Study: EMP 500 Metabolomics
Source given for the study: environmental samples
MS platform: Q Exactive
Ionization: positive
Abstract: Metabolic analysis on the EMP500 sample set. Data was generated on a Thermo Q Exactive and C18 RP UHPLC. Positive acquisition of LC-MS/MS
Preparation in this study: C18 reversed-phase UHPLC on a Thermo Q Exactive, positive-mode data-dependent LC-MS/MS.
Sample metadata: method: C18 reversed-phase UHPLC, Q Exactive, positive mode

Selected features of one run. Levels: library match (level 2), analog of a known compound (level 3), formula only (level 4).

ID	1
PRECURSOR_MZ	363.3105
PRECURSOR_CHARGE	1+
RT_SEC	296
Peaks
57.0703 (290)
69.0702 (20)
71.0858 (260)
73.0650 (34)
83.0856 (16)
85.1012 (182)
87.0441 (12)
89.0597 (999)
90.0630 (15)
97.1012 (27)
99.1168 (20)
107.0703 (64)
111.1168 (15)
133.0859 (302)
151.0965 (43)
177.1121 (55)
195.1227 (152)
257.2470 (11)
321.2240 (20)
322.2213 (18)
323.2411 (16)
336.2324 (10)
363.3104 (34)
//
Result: Putatively 3,6,9,12-Tetraoxatetracosan-1-ol (C20H42O5, [M+H]+): CCCCCCCCCCCCOCCOCCOCCOCCO The spectrum does not place double bonds or branches.
Annotated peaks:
  57.0703 C4H9+
  69.0702 C5H9+
  71.0858 C5H11+
  73.0650 C4H9O+
  83.0856 C6H11+
  85.1012 C6H13+
  87.0441 C4H7O2+
  97.1012 C7H13+
  99.1168 C7H15+
  107.0703 C4H11O3+
  111.1168 C8H15+
  151.0965 C6H15O4+
  195.1227 C8H19O5+ (C12H24 lost)
  257.2470 C16H33O2+ (C4H10O3 lost)
  363.3104 precursor

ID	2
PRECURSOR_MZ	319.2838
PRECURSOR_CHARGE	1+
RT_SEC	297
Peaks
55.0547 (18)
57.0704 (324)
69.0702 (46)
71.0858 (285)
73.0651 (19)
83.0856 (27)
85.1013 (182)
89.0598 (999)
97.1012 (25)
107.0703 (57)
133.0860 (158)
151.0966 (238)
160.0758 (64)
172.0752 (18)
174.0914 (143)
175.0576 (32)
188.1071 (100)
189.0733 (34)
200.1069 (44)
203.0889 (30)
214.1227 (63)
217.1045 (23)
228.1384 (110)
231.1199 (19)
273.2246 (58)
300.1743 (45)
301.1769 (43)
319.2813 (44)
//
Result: Tentative: Triethylene Glycol Monododecyl Ether (C18H38O4, [M+H]+), C(COCCOCCCCCCCCCCCC)OCCO, or a close isomer. The spectrum does not place double bonds or branches.
Annotated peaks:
  57.0704 C4H9+
  71.0858 C5H11+
  73.0651 C4H9O+
  85.1013 C6H13+
  97.1012 C7H13+
  107.0703 C4H11O3+
  151.0966 C6H15O4+ (C12H24 lost)
  319.2813 precursor

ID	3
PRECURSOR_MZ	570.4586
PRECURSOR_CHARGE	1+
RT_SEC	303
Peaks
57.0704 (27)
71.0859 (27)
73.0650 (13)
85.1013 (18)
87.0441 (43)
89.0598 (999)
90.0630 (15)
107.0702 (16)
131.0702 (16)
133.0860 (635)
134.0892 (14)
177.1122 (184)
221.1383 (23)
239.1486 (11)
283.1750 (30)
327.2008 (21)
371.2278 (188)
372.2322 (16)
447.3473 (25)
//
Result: C29H64NO9+; most likely C29H60O9 as [M+NH4]+. No structure assigned. Likely class: Organooxygen compounds.
Ranked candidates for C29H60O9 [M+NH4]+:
  CCCCCCCCCCCC(C)OCCOCCOCCOCCOCCOCCOCCOCCO 0.26
  CCCCCCCCCCCCCOCCOCCOCCOCCOCCOCCOCCOCCO 0.14
  CCCCCCCCCCC(CC)OCCOCCOCCOCCOCCOCCOCCOCCO (in silico) 0.04
  CCCCCCC(CCCCCC)OCCOCCOCCOCCOCCOCCOCCOCCO (in silico) 0.03
  not listed 0.53
Annotated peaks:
  87.0441 C4H7O2+
  89.0598 C4H9O2+
  133.0860 C6H13O3+
  177.1122 C8H17O4+
  371.2278 C16H35O9+ (C13H29N lost)

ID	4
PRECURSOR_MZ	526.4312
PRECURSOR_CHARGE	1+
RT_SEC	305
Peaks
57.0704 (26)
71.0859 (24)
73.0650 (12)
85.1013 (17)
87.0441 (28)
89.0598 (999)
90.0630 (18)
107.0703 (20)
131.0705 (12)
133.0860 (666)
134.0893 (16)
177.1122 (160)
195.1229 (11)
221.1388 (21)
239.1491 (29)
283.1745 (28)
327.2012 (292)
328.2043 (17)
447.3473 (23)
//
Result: C27H60NO8+; most likely C27H56O8 as [M+NH4]+. No structure assigned.
Ranked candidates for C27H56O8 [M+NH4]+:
  CCCCCCCCCCCCCOCCOCCOCCOCCOCCOCCOCCO 0.19
  CCCCCCCCCCCC(C)OCCOCCOCCOCCOCCOCCOCCO (in silico) 0.10
  not listed 0.71
Annotated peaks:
  327.2012 C14H31O8+ (C13H29N lost)

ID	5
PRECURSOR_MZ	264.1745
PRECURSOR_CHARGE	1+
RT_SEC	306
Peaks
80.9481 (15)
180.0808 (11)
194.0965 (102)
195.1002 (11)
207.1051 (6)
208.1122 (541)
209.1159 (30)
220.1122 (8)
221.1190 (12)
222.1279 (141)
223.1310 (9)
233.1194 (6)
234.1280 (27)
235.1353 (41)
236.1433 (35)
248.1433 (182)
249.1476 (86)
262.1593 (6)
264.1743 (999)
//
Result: C19H22N+; most likely C19H21N as [M+H]+. No structure assigned.
Annotated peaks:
  194.0965 C14H12N+ (C5H10 lost)
  208.1122 C15H14N+ (C4H8 lost)
  222.1279 C16H16N+ (C3H6 lost)
  234.1280 C17H16N+ (C2H6 lost)
  236.1433 C17H18N+ (C2H4 lost)
  248.1433 C18H18N+ (CH4 lost)
  264.1743 precursor

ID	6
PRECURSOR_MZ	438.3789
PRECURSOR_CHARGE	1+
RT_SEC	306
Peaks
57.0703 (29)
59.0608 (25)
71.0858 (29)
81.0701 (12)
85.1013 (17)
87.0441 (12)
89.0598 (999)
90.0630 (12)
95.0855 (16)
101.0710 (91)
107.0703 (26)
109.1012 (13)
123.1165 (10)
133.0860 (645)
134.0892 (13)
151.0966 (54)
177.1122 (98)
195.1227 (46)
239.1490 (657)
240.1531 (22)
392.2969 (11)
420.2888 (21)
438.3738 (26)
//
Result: C23H52NO6+; most likely C23H48O6 as [M+NH4]+. No structure assigned.
Ranked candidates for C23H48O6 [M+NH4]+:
  2-[2-[2-[2-(2-tridecoxyethoxy)ethoxy]ethoxy]ethoxy]ethanol, CCCCCCCCCCCCCOCCOCCOCCOCCOCCO 0.22
  CCCCCCCCCCCC(C)OCCOCCOCCOCCOCCO (in silico) 0.05
  not listed 0.73
Annotated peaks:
  151.0966 C6H15O4+
  195.1227 C8H19O5+
  239.1490 C10H23O6+ (C13H29N lost)

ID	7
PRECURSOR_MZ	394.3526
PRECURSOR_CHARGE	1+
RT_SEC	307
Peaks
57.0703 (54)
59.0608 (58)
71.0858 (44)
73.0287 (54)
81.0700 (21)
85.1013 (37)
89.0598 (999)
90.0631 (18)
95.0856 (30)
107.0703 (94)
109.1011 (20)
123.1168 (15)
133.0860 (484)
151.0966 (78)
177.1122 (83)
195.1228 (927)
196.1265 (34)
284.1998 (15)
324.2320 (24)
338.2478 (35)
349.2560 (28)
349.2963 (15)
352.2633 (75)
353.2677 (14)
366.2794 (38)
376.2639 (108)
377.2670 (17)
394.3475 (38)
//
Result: C21H48NO5+; most likely C21H44O5 as [M+NH4]+. No structure assigned.
Ranked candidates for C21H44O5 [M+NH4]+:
  2-[2-[2-(2-tridecoxyethoxy)ethoxy]ethoxy]ethanol, CCCCCCCCCCCCCOCCOCCOCCOCCO 0.13
  2-[2-[2-(2-tridecan-7-yloxyethoxy)ethoxy]ethoxy]ethanol, CCCCCCC(CCCCCC)OCCOCCOCCOCCO 0.06
  CCCCCCCCCCCC(C)OCCOCCOCCOCCO (in silico) 0.04
  not listed 0.77
Annotated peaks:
  57.0703 C4H9+
  71.0858 C5H11+
  73.0287 C3H5O2+
  107.0703 C4H11O3+
  151.0966 C6H15O4+
  195.1228 C8H19O5+ (C13H29N lost)

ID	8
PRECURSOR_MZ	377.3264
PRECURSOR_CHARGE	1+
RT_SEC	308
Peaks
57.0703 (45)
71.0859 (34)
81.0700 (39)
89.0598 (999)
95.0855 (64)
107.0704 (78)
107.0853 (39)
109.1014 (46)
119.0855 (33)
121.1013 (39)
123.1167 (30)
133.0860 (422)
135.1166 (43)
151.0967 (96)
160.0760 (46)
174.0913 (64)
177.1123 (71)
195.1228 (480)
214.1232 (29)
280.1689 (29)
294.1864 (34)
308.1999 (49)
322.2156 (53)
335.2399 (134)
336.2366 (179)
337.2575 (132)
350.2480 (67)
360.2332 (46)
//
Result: C21H45O5+; most likely C21H44O5 as [M+H]+. No structure assigned.
Ranked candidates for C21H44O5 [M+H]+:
  2-[2-[2-(2-tridecoxyethoxy)ethoxy]ethoxy]ethanol, CCCCCCCCCCCCCOCCOCCOCCOCCO 0.51
  not listed 0.49
Annotated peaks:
  57.0703 C4H9+
  95.0855 C7H11+
  107.0704 C4H11O3+
  109.1014 C8H13+
  135.1166 C10H15+
  151.0967 C6H15O4+
  195.1228 C8H19O5+ (C13H26 lost)

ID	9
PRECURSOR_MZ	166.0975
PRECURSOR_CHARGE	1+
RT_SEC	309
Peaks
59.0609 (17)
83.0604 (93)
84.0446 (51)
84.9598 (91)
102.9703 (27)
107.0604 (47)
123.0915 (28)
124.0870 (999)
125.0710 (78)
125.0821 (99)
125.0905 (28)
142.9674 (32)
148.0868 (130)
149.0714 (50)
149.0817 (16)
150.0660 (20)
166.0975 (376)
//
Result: C8H12N3O+; most likely C8H11N3O as [M+H]+. No structure assigned.
Ranked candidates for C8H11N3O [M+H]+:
  N-(2,5-dimethylpyrimidin-4-yl)acetamide, CC(=O)Nc1nc(C)ncc1C (in silico) 0.09
  CC(=O)Nc1cnc(C)nc1C (in silico) 0.04
  CC(=O)Nc1nc(C)cnc1C (in silico) 0.04
  not listed 0.83
Annotated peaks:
  83.0604 C4H7N2+ (C4H5NO lost)
  84.0446 C4H6NO+ (C4H6N2 lost)
  107.0604 C6H7N2+ (C2H5NO lost)
  124.0870 C6H10N3+ (C2H2O lost)
  125.0710 C6H9N2O+ (C2H3N lost)
  148.0868 C8H10N3+ (H2O lost)
  149.0714 C8H9N2O+ (NH3 lost)
  166.0975 precursor

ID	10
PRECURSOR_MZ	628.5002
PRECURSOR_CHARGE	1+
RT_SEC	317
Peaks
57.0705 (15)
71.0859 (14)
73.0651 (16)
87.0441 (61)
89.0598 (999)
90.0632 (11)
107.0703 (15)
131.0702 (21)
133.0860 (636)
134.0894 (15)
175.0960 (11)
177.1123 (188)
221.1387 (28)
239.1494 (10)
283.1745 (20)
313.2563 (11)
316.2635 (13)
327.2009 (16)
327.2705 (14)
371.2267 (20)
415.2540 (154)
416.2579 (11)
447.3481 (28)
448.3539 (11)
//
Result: C32H70NO10+; most likely C32H66O10 as [M+NH4]+. No structure assigned.
Ranked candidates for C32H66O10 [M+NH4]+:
  CCCCCCCCCCCCCCOCCOCCOCCOCCOCCOCCOCCOCCOCCO 0.50
  not listed 0.50
Annotated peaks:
  87.0441 C4H7O2+
  89.0598 C4H9O2+
  133.0860 C6H13O3+
  177.1123 C8H17O4+
  415.2540 C18H39O10+

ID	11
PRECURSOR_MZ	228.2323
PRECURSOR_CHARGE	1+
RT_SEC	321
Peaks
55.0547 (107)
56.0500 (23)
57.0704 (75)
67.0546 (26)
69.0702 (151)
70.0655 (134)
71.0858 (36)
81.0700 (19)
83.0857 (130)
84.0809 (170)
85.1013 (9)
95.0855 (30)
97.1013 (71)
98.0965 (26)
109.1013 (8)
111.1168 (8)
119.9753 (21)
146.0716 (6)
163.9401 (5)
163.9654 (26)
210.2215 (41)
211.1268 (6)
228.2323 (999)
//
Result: C14H30NO+; most likely C14H29NO as [M+H]+. No structure assigned.
Annotated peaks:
  55.0547 C4H7+ (C10H23NO lost)
  56.0500 C3H6N+ (C11H24O lost)
  57.0704 C4H9+ (C10H21NO lost)
  67.0546 C5H7+ (C9H23NO lost)
  69.0702 C5H9+ (C9H21NO lost)
  70.0655 C4H8N+ (C10H22O lost)
  71.0858 C5H11+ (C9H19NO lost)
  81.0700 C6H9+ (C8H21NO lost)
  83.0857 C6H11+ (C8H19NO lost)
  84.0809 C5H10N+ (C9H20O lost)
  85.1013 C6H13+ (C8H17NO lost)
  95.0855 C7H11+ (C7H19NO lost)
  97.1013 C7H13+ (C7H17NO lost)
  98.0965 C6H12N+ (C8H18O lost)
  109.1013 C8H13+ (C6H17NO lost)
  111.1168 C8H15+ (C6H15NO lost)
  210.2215 C14H28N+ (H2O lost)
  228.2323 precursor

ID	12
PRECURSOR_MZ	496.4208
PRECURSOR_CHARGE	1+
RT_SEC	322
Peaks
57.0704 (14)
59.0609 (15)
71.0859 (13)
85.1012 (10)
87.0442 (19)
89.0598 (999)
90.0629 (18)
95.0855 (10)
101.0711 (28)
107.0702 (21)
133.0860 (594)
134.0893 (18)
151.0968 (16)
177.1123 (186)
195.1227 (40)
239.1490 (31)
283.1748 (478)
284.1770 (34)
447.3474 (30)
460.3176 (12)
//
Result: C26H58NO7+; most likely C26H54O7 as [M+NH4]+. No structure assigned. Likely class: Organooxygen compounds.
Ranked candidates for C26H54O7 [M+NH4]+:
  3,6,9,12,15,18-Hexaoxadotriacontan-1-ol, CCCCCCCCCCCCCCOCCOCCOCCOCCOCCOCCO 0.30
  CCCCCCCCCCCCC(C)OCCOCCOCCOCCOCCOCCO (in silico) 0.07
  not listed 0.63
Annotated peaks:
  195.1227 C8H19O5+
  283.1748 C12H27O7+

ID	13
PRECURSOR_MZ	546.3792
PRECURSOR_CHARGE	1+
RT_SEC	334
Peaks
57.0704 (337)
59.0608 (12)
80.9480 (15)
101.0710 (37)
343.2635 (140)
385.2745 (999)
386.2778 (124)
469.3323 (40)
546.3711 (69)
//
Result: C32H52NO6+; most likely C32H48O6 as [M+NH4]+. No structure assigned. Likely class: Prenol lipids.
Annotated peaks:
  57.0704 C4H9+
  343.2635 C23H35O2+
  385.2745 C25H37O3+ (C7H15NO3 lost)
  469.3323 C30H45O4+ (C2H7NO2 lost)

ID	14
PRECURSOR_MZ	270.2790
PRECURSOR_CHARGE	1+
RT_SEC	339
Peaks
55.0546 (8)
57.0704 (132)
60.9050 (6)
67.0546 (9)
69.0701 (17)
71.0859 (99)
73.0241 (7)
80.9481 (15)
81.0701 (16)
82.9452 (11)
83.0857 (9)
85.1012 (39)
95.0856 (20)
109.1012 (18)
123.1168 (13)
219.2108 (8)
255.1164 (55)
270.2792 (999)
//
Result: Ion formula C17H36NO+; adduct and structure open.
Annotated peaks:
  55.0546 C4H7+
  57.0704 C4H9+
  67.0546 C5H7+
  69.0701 C5H9+
  71.0859 C5H11+ (C12H25NO lost)
  81.0701 C6H9+ (C11H27NO lost)
  83.0857 C6H11+ (C11H25NO lost)
  85.1012 C6H13+ (C11H23NO lost)
  95.0856 C7H11+ (C10H25NO lost)
  109.1012 C8H13+ (C9H23NO lost)
  123.1168 C9H15+ (C8H21NO lost)
  270.2792 precursor

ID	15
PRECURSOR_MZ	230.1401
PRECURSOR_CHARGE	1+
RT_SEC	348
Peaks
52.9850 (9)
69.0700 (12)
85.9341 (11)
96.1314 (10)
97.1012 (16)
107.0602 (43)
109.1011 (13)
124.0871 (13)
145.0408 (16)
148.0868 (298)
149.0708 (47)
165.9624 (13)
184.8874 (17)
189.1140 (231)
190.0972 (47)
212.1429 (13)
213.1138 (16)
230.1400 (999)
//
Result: Ion formula C12H16N5+; adduct and structure open.
Annotated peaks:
  97.1012 C7H13+ (C5H3N5 lost)
  107.0602 C6H7N2+ (C6H9N3 lost)
  109.1011 C8H13+ (C4H3N5 lost)
  124.0871 C6H10N3+ (C6H6N2 lost)
  148.0868 C8H10N3+ (C4H6N2 lost)
  189.1140 C10H13N4+ (C2H3N lost)
  213.1138 C12H13N4+ (NH3 lost)
  230.1400 precursor

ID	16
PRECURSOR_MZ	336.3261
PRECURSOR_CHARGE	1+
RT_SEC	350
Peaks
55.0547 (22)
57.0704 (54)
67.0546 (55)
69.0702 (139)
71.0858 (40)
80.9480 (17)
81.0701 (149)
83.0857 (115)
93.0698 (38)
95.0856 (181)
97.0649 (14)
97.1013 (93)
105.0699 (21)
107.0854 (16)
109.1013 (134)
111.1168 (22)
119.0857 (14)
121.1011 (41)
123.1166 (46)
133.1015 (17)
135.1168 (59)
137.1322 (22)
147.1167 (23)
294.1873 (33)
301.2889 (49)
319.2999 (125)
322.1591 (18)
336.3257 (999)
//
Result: Ion formula C22H42NO+; adduct and structure open.
Annotated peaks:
  55.0547 C4H7+
  57.0704 C4H9+
  67.0546 C5H7+
  69.0702 C5H9+
  71.0858 C5H11+
  81.0701 C6H9+
  83.0857 C6H11+
  93.0698 C7H9+
  95.0856 C7H11+
  97.0649 C6H9O+
  97.1013 C7H13+
  105.0699 C8H9+
  107.0854 C8H11+
  109.1013 C8H13+
  111.1168 C8H15+
  119.0857 C9H11+
  121.1011 C9H13+
  123.1166 C9H15+
  133.1015 C10H13+
  135.1168 C10H15+
  137.1322 C10H17+ (C12H25NO lost)
  147.1167 C11H15+ (C11H27NO lost)
  301.2889 C22H37+ (H2O + NH3 lost)
  319.2999 C22H39O+ (NH3 lost)
  336.3257 precursor

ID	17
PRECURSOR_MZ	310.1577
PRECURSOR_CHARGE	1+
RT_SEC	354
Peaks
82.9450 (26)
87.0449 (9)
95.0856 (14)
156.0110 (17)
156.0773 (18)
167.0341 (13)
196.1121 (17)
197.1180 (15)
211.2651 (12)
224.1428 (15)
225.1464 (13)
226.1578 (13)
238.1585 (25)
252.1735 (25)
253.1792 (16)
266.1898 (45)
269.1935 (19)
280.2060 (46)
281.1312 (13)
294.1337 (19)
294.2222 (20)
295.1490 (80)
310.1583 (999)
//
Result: Unassigned.

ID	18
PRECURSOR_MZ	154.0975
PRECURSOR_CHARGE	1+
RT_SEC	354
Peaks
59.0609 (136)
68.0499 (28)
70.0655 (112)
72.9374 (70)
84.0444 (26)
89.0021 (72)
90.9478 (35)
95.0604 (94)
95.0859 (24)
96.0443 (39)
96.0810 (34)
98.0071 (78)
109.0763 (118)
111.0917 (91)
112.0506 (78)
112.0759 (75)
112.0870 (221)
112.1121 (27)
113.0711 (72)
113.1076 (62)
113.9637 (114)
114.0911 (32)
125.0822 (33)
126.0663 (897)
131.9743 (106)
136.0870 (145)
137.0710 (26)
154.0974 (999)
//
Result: C7H12N3O+; most likely C7H11N3O as [M+H]+. No structure assigned.
Ranked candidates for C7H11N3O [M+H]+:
  N-Acetylhistamine, CC(=O)NCCc1c[nH]cn1 0.23
  not listed 0.77
Annotated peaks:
  59.0609 C2H7N2+ (C5H5NO lost)
  70.0655 C4H8N+ (C3H4N2O lost)
  95.0604 C5H7N2+ (C2H5NO lost)
  96.0443 C5H6NO+ (C2H6N2 lost)
  109.0763 C6H9N2+ (CH3NO lost)
  111.0917 C6H11N2+ (HNCO lost)
  112.0506 C4H6N3O+ (C3H6 lost)
  112.0759 C6H10NO+ (CH2N2 lost)
  112.0870 C5H10N3+ (C2H2O lost)
  113.0711 C5H9N2O+ (C2H3N lost)
  126.0663 C5H8N3O+ (C2H4 lost)
  136.0870 C7H10N3+ (H2O lost)
  154.0974 precursor

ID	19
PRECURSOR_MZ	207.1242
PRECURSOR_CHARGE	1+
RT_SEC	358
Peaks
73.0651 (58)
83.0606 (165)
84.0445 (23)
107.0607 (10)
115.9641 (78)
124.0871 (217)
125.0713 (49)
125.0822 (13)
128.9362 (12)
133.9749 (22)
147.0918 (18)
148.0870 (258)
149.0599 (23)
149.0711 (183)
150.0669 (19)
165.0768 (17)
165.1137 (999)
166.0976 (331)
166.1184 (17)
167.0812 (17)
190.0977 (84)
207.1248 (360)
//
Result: Ion formula C10H15N4O+; adduct and structure open.
Annotated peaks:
  73.0651 C4H9O+ (C6H6N4 lost)
  83.0606 C4H7N2+ (C6H8N2O lost)
  124.0871 C6H10N3+ (C4H5NO lost)
  125.0713 C6H9N2O+ (C4H6N2 lost)
  148.0870 C8H10N3+ (C2H5NO lost)
  149.0711 C8H9N2O+ (C2H6N2 lost)
  165.1137 C8H13N4+ (C2H2O lost)
  166.0976 C8H12N3O+ (C2H3N lost)
  190.0977 C10H12N3O+ (NH3 lost)
  207.1248 precursor

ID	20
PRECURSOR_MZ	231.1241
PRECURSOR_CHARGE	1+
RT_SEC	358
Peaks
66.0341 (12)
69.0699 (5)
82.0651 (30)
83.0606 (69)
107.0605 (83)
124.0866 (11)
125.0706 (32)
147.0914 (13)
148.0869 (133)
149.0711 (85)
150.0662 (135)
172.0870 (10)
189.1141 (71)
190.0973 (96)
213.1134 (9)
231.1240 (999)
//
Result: Ion formula C12H15N4O+; adduct and structure open.
Annotated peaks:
  66.0341 C4H4N+ (C8H11N3O lost)
  82.0651 C5H8N+ (C7H7N3O lost)
  83.0606 C4H7N2+ (C8H8N2O lost)
  107.0605 C6H7N2+ (C6H8N2O lost)
  124.0866 C6H10N3+ (C6H5NO lost)
  125.0706 C6H9N2O+ (C6H6N2 lost)
  147.0914 C9H11N2+ (C3H4N2O lost)
  148.0869 C8H10N3+ (C4H5NO lost)
  149.0711 C8H9N2O+ (C4H6N2 lost)
  150.0662 C7H8N3O+ (C5H7N lost)
  172.0870 C10H10N3+ (C2H5NO lost)
  189.1141 C10H13N4+ (C2H2O lost)
  190.0973 C10H12N3O+ (C2H3N lost)
  213.1134 C12H13N4+ (H2O lost)
  231.1240 precursor

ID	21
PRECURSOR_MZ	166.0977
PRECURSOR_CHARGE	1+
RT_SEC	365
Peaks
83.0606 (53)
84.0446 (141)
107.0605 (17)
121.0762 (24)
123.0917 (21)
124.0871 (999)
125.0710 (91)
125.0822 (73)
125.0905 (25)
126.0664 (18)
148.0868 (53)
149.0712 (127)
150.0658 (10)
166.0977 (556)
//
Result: Ion formula C8H12N3O+; adduct and structure open.
Annotated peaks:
  83.0606 C4H7N2+ (C4H5NO lost)
  84.0446 C4H6NO+ (C4H6N2 lost)
  124.0871 C6H10N3+ (C2H2O lost)
  125.0710 C6H9N2O+ (C2H3N lost)
  148.0868 C8H10N3+ (H2O lost)
  149.0712 C8H9N2O+ (NH3 lost)
  166.0977 precursor

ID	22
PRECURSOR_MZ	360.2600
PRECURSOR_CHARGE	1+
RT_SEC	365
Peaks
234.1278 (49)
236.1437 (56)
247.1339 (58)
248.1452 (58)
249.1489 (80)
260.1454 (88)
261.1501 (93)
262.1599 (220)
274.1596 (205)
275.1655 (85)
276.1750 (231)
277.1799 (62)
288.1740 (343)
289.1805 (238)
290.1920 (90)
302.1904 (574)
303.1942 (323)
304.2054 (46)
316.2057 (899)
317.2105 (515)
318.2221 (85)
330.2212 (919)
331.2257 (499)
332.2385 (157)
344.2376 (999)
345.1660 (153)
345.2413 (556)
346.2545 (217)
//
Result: Unassigned.
